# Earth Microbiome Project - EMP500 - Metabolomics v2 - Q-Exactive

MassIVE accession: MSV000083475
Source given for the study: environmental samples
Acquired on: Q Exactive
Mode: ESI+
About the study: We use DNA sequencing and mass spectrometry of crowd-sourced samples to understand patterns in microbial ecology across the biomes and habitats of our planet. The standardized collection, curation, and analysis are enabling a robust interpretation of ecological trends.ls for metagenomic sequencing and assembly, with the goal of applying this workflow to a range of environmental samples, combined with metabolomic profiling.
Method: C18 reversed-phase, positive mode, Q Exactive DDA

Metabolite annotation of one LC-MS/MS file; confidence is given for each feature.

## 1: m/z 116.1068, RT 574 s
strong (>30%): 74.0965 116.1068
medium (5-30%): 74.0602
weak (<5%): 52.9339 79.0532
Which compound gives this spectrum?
Composition C6H14NO+; not identified further. Likely class: Carboxylic acids and derivatives. Confidence 1.00.
Assigned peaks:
116.1068: C6H14NO+ precursor
74.0965: C4H12N+ (loss of C2H2O)
74.0602: C3H8NO+ (loss of C3H6)

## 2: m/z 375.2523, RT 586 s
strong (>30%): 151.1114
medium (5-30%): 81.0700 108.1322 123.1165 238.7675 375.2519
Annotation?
Composition C23H35O4+; not identified further. Confidence 0.93.
Assigned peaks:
375.2519: C23H35O4+ precursor
151.1114: C10H15O+
123.1165: C9H15+
81.0700: C6H9+

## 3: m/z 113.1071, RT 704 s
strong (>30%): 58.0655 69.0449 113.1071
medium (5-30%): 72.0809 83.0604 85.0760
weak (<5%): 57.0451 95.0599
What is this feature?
Ion C6H13N2+, likely [M+H]+ of C6H12N2; structure open. Likely class: Organonitrogen compounds. Confidence 0.81.
Assigned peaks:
113.1071: C6H13N2+ precursor
85.0760: C4H9N2+ (loss of C2H4)
83.0604: C4H7N2+ (loss of C2H6)
72.0809: C4H10N+ (loss of C2H3N)
69.0449: C3H5N2+ (loss of C3H8)
58.0655: C3H8N+ (loss of C3H5N)
Possible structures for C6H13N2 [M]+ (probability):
cyanomethyl-ethyl-dimethylazanium, CC[N+](C)(C)CC#N 0.15
none of these 0.85

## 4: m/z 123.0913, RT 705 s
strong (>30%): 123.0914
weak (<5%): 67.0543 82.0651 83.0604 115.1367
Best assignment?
Composition C7H11N2+; not identified further. Confidence 0.99.
Assigned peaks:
123.0914: C7H11N2+ precursor
83.0604: C4H7N2+ (loss of C3H4)
82.0651: C5H8N+ (loss of C2H3N)
67.0543: C5H7+ (loss of C2H4N2)

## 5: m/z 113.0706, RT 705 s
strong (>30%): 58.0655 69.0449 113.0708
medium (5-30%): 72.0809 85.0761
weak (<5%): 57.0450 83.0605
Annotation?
Composition C5H9N2O+; not identified further. Confidence 1.00.
Assigned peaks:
113.0708: C5H9N2O+ precursor
85.0761: C4H9N2+ (loss of CO)
83.0605: C4H7N2+ (loss of CH2O)
69.0449: C3H5N2+ (loss of C2H4O)
58.0655: C3H8N+ (loss of C2HNO)

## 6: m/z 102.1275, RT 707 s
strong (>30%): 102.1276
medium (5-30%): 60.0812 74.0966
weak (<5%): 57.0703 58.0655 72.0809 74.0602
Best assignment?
Composition C6H16N+; not identified further. Likely class: Organonitrogen compounds. Confidence 1.00.
Assigned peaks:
102.1276: C6H16N+ precursor
74.0966: C4H12N+ (loss of C2H4)
72.0809: C4H10N+ (loss of C2H6)
60.0812: C3H10N+ (loss of C3H6)
58.0655: C3H8N+ (loss of C3H8)
57.0703: C4H9+ (loss of C2H7N)

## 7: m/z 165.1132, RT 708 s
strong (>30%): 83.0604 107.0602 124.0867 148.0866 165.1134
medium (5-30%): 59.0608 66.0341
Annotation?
Composition C8H13N4+; not identified further. Confidence 1.00.
Assigned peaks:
165.1134: C8H13N4+ precursor
148.0866: C8H10N3+ (loss of NH3)
124.0867: C6H10N3+ (loss of C2H3N)
107.0602: C6H7N2+ (loss of C2H6N2)
83.0604: C4H7N2+ (loss of C4H6N2)
66.0341: C4H4N+ (loss of C4H9N3)
59.0608: C2H7N2+

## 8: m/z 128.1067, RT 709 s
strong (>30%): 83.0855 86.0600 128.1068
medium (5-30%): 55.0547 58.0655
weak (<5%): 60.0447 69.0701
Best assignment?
Composition C7H14NO+; not identified further. Confidence 1.00.
Assigned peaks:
128.1068: C7H14NO+ precursor
86.0600: C4H8NO+ (loss of C3H6)
83.0855: C6H11+ (loss of CH3NO)
69.0701: C5H9+ (loss of C2H5NO)
60.0447: C2H6NO+ (loss of C5H8)
58.0655: C3H8N+ (loss of C4H6O)
55.0547: C4H7+ (loss of C3H7NO)

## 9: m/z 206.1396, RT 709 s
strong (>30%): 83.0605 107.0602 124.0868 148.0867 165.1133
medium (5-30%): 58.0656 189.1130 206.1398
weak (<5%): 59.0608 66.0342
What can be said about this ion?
Composition C10H16N5+; not identified further. Confidence 1.00.
Assigned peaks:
206.1398: C10H16N5+ precursor
189.1130: C10H13N4+ (loss of NH3)
165.1133: C8H13N4+ (loss of C2H3N)
148.0867: C8H10N3+ (loss of C2H6N2)
124.0868: C6H10N3+ (loss of C4H6N2)
107.0602: C6H7N2+ (loss of C4H9N3)
83.0605: C4H7N2+
66.0342: C4H4N+
58.0656: C3H8N+
